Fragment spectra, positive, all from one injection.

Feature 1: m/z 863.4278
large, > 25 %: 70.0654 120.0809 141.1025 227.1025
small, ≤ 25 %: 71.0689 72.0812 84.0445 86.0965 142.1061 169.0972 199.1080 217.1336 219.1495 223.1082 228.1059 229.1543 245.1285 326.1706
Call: Composition C43H59N8O11+; not identified further. Likely class: Polypeptides. (p = 0.95). Eluted at 193 s.
Peak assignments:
  70.0654 C4H8N+
  72.0812 C4H10N+
  86.0965 C5H12N+
  120.0809 C8H10N+
  141.1025 C7H13N2O+
  169.0972 C8H13N2O2+
  199.1080 C9H15N2O3+
  217.1336 C13H17N2O+
  223.1082 C11H15N2O3+
  227.1025 C10H15N2O4+
  245.1285 C14H17N2O2+
  326.1706 C15H24N3O5+

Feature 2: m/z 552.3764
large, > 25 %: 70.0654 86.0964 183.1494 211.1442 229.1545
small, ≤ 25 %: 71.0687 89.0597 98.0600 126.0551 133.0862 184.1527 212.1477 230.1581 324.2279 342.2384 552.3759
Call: Likely formula C28H49N5O6 ([M+H]+, ion C28H50N5O6+). Likely class: Carboxylic acids and derivatives. (p = 0.99). Eluted at 194 s.
Peak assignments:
  70.0654 C4H8N+
  86.0964 C5H12N+
  183.1494 C10H19N2O+
  211.1442 C11H19N2O2+
  229.1545 C11H21N2O3+
  324.2279 C17H30N3O3+
  552.3759 C28H50N5O6+ precursor
Ranked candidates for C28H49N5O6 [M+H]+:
  CC(C)CC(N)C(=O)N1CCCC1C(=O)NC(CC(C)C)C(=O)N1CCCC1C(=O)NC(CC(C)C)C(=O)O 0.22
  CCC(C)C(N)C(=O)N1CCCC1C(=O)NC(C(=O)N1CCCC1C(=O)NC(C(=O)O)C(C)CC)C(C)CC (in silico) 0.14
  not listed 0.64

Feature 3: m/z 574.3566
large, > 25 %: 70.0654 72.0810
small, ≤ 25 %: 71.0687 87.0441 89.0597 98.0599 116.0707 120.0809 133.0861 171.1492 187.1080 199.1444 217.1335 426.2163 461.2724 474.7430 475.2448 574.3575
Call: Likely formula C28H49N5O6 ([M+Na]+, ion C28H49N5NaO6+). This ion alone may not settle the call. (p = 0.92). Eluted at 195 s.
Peak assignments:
  70.0654 C4H8N+
  72.0810 C4H10N+
  87.0441 C4H7O2+
  116.0707 C5H10NO2+
  120.0809 C8H10N+
  171.1492 C9H19N2O+
  199.1444 C10H19N2O2+
  461.2724 C22H38N4NaO5+ (C6H11NO lost)
  574.3575 C28H49N5NaO6+ precursor

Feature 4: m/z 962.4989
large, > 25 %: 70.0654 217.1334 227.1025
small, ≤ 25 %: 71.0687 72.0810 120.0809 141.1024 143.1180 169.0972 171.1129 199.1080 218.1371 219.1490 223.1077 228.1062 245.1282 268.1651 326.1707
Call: Composition C48H68N9O12+; not identified further. (p = 0.91). Eluted at 198 s.
Peak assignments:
  70.0654 C4H8N+
  72.0810 C4H10N+
  120.0809 C8H10N+
  199.1080 C9H15N2O3+
  217.1334 C13H17N2O+
  219.1490 C13H19N2O+
  223.1077 C11H15N2O3+
  227.1025 C10H15N2O4+
  245.1282 C14H17N2O2+
  326.1707 C15H24N3O5+

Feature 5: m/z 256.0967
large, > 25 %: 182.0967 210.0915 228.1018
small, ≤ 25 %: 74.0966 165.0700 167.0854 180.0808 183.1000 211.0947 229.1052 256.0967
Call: Likely formula C15H13NO3 ([M+H]+, ion C15H14NO3+). (p = 0.79). Eluted at 205 s.
Peak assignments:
  165.0700 C13H9+ (C2H5NO3 lost)
  167.0854 C13H11+ (C2H3NO3 lost)
  180.0808 C13H10N+ (C2H4O3 lost)
  182.0967 C13H12N+ (C2H2O3 lost)
  210.0915 C14H12NO+ (CH2O2 lost)
  228.1018 C14H14NO2+ (CO lost)
  256.0967 C15H14NO3+ precursor
Ranked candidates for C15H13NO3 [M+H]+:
  O=Cc1ccc2n1C(Cc1ccccc1)C(=O)OC2 0.31
  not listed 0.69

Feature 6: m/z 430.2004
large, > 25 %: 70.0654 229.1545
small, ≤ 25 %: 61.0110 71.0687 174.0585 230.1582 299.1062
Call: Likely formula C19H31N3O6S ([M+H]+, ion C19H32N3O6S+). (p = 0.97). Eluted at 205 s.
Peak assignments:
  61.0110 C2H5S+
  70.0654 C4H8N+
  174.0585 C7H12NO2S+
  229.1545 C11H21N2O3+

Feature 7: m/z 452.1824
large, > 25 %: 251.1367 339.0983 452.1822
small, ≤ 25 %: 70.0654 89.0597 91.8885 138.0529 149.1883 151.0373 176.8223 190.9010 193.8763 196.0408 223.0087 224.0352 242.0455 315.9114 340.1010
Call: Likely formula C19H31N3O6S ([M+Na]+, ion C19H31N3NaO6S+). Likely class: Carboxylic acids and derivatives. (p = 0.92). Eluted at 207 s.
Peak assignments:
  70.0654 C4H8N+
  89.0597 C4H9O2+
  138.0529 C5H9NNaO2+
  196.0408 C7H11NNaO2S+
  251.1367 C11H20N2NaO3+
  339.0983 C13H20N2NaO5S+ (C6H11NO lost)
  452.1822 C19H31N3NaO6S+ precursor

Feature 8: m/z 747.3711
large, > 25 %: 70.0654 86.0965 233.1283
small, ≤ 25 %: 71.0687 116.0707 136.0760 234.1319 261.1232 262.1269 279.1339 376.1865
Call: Composition C39H51N6O9+; not identified further. Likely class: Polypeptides. (p = 0.98). Eluted at 209 s.
Peak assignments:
  70.0654 C4H8N+
  86.0965 C5H12N+
  116.0707 C5H10NO2+
  136.0760 C8H10NO+
  233.1283 C13H17N2O2+
  261.1232 C14H17N2O3+
  376.1865 C19H26N3O5+

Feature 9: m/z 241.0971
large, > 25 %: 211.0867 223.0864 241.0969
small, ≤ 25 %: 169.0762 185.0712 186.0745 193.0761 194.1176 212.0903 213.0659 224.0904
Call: Likely formula C14H12N2O2 ([M+H]+, ion C14H13N2O2+). (p = 0.98). Eluted at 214 s.
Peak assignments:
  185.0712 C11H9N2O+ (C3H4O lost)
  211.0867 C13H11N2O+ (CH2O lost)
  223.0864 C14H11N2O+ (H2O lost)
  241.0969 C14H13N2O2+ precursor
Ranked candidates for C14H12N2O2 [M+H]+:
  3-hydroxy-1-(9H-pyrido[3,4-b]indol-1-yl)propan-1-one, O=C(CCO)c1nccc2c1[nH]c1ccccc12 (in silico) 0.21
  not listed 0.79

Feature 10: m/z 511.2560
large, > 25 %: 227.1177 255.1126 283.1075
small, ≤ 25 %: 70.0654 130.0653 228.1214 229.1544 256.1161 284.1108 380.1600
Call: Likely formula C27H34N4O6 ([M+H]+, ion C27H35N4O6+). (p = 0.97). Eluted at 217 s.
Peak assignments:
  70.0654 C4H8N+
  130.0653 C9H8N+
  227.1177 C14H15N2O+
  229.1544 C11H21N2O3+
  255.1126 C15H15N2O2+
  283.1075 C16H15N2O3+

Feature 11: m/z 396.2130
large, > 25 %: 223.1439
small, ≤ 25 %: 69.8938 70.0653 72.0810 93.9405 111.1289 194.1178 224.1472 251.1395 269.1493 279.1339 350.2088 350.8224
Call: Likely formula C19H29N3O6 ([M+H]+, ion C19H30N3O6+). Likely class: Carboxylic acids and derivatives. (p = 0.94). Eluted at 218 s.
Peak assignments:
  70.0653 C4H8N+
  72.0810 C4H10N+
  194.1178 C11H16NO2+
  223.1439 C12H19N2O2+ (C7H11NO4 lost)
  251.1395 C13H19N2O3+ (C6H11NO3 lost)
  269.1493 C13H21N2O4+ (C6H9NO2 lost)
  279.1339 C14H19N2O4+ (C5H11NO2 lost)
  350.2088 C18H28N3O4+ (CH2O2 lost)

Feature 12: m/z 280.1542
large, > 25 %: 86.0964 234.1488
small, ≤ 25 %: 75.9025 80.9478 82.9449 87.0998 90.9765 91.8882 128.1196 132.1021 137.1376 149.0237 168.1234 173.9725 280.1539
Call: Composition C15H22NO4+; not identified further. Likely class: Carboxylic acids and derivatives. (p = 1.00). Eluted at 228 s.
Peak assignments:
  86.0964 C5H12N+ (C10H10O4 lost)
  132.1021 C6H14NO2+ (C9H8O2 lost)
  149.0237 C8H5O3+ (C7H17NO lost)
  234.1488 C14H20NO2+ (CH2O2 lost)
  280.1539 C15H22NO4+ precursor

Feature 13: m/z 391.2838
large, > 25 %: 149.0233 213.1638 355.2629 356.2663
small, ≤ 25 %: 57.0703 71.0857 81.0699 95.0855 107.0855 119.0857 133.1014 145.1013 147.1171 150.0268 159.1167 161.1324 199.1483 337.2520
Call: Composition C24H39O4+; not identified further. Likely class: Steroids and steroid derivatives. (p = 1.00). Eluted at 255 s.
Peak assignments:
  57.0703 C4H9+
  71.0857 C5H11+
  81.0699 C6H9+
  95.0855 C7H11+
  107.0855 C8H11+
  119.0857 C9H11+
  133.1014 C10H13+
  145.1013 C11H13+
  147.1171 C11H15+
  149.0233 C8H5O3+
  159.1167 C12H15+
  161.1324 C12H17+
  199.1483 C15H19+ (C9H20O4 lost)
  213.1638 C16H21+ (C8H18O4 lost)
  337.2520 C24H33O+ (3 H2O lost)
  355.2629 C24H35O2+ (2 H2O lost)

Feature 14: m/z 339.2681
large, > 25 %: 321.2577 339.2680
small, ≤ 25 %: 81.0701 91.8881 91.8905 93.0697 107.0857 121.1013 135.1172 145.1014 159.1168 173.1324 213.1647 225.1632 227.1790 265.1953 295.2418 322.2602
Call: Composition C24H35O+; not identified further. (p = 0.97). Eluted at 293 s.
Peak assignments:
  81.0701 C6H9+
  93.0697 C7H9+
  107.0857 C8H11+
  121.1013 C9H13+
  135.1172 C10H15+
  145.1014 C11H13+ (C13H22O lost)
  159.1168 C12H15+ (C12H20O lost)
  173.1324 C13H17+ (C11H18O lost)
  213.1647 C16H21+ (C8H14O lost)
  225.1632 C17H21+ (C7H14O lost)
  227.1790 C17H23+ (C7H12O lost)
  265.1953 C20H25+ (C4H10O lost)
  295.2418 C22H31+ (C2H4O lost)
  321.2577 C24H33+ (H2O lost)
  339.2680 C24H35O+ precursor

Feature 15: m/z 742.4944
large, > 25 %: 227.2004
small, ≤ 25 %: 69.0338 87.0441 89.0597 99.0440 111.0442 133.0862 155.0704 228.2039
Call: Likely formula C36H68O14 ([M+NH4]+, ion C36H72NO14+). (p = 0.92). Eluted at 335 s.
Peak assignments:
  87.0441 C4H7O2+
  89.0597 C4H9O2+
  99.0440 C5H7O2+
  133.0862 C6H13O3+
  227.2004 C14H27O2+

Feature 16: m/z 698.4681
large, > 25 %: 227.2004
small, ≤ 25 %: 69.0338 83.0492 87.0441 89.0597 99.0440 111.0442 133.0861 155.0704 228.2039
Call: Likely formula C34H64O13 ([M+NH4]+, ion C34H68NO13+). (p = 0.95). Eluted at 336 s.
Peak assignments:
  87.0441 C4H7O2+
  89.0597 C4H9O2+
  99.0440 C5H7O2+
  133.0861 C6H13O3+
  227.2004 C14H27O2+
Ranked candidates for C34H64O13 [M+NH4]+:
  CCCCCCCCCCCC(=O)OCCOCCOCCOCCOCCOCCOCCOCCOC(=O)CCCCC(=O)O 0.10
  not listed 0.90

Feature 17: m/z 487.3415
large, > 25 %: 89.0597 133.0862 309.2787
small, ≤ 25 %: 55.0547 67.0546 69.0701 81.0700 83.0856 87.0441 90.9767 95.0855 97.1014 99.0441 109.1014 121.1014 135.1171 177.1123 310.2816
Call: Composition C30H47O5+; not identified further. (p = 0.95). Eluted at 401 s.
Peak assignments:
  55.0547 C4H7+
  67.0546 C5H7+
  69.0701 C5H9+
  81.0700 C6H9+
  83.0856 C6H11+
  87.0441 C4H7O2+
  95.0855 C7H11+
  97.1014 C7H13+
  99.0441 C5H7O2+
  109.1014 C8H13+
  121.1014 C9H13+
  135.1171 C10H15+
  309.2787 C20H37O2+ (C10H10O3 lost)

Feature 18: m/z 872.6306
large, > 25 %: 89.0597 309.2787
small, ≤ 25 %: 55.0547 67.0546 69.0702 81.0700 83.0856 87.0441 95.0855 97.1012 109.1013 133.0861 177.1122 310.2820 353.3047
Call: Likely formula C44H86O15 ([M+NH4]+, ion C44H90NO15+). (p = 0.91). Eluted at 410 s.
Peak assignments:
  69.0702 C5H9+
  81.0700 C6H9+
  87.0441 C4H7O2+
  89.0597 C4H9O2+
  95.0855 C7H11+
  133.0861 C6H13O3+
  309.2787 C20H37O2+
Ranked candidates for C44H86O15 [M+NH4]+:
  CCCCCCCCC=CCCCCCCCC(=O)OCCOCCOCCOCCOCCOCCOCCOCCOCCOCCOCCOCCOCCO (in silico) 0.20
  not listed 0.80

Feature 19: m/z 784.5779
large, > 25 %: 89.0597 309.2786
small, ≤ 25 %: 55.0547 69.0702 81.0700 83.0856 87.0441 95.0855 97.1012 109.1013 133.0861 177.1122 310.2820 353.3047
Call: Likely formula C40H78O13 ([M+NH4]+, ion C40H82NO13+). (p = 0.98). Eluted at 413 s.
Peak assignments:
  69.0702 C5H9+
  89.0597 C4H9O2+
  133.0861 C6H13O3+
  309.2786 C20H37O2+
Ranked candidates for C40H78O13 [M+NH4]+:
  CCCCCCCCC=CCCCCCCCC(=O)OCCOCCOCCOCCOCCOCCOCCOCCOCCOCCOCCO (in silico) 0.20
  not listed 0.80

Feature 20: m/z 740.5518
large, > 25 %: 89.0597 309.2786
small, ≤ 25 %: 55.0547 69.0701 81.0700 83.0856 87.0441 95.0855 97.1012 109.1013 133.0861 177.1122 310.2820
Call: Likely formula C38H74O12 ([M+NH4]+, ion C38H78NO12+). Likely class: Fatty Acyls. (p = 1.00). Eluted at 415 s.
Peak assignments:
  69.0701 C5H9+
  89.0597 C4H9O2+
  133.0861 C6H13O3+
  309.2786 C20H37O2+
Ranked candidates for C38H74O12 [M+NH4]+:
  CCCCCCCCC=CCCCCCCCC(=O)OCCOCCOCCOCCOCCOCCOCCOCCOCCOCCO (in silico) 0.22
  not listed 0.78

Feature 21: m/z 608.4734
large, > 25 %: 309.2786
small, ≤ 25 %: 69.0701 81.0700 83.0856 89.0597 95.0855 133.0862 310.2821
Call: Likely formula C32H62O9 ([M+NH4]+, ion C32H66NO9+). Likely class: Fatty Acyls. (p = 1.00). Eluted at 419 s.
Peak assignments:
  309.2786 C20H37O2+
Ranked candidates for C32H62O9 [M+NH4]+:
  CCCCCCCCC=CCCCCCCCC(=O)OCCOCCOCCOCCOCCOCCOCCO (in silico) 0.17
  not listed 0.83

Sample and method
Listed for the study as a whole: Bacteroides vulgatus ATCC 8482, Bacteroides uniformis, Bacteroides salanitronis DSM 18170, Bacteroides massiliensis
Mass spectrometer: Q Exactive
Preparation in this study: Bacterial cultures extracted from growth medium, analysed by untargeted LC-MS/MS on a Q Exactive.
Treatment: bile acids added
Time: 72 h
Strain: Lactobacillus johnsonii
Material: bacterial culture
Title: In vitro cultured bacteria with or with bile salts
Keywords: Bile acids, Mono-culture
MassIVE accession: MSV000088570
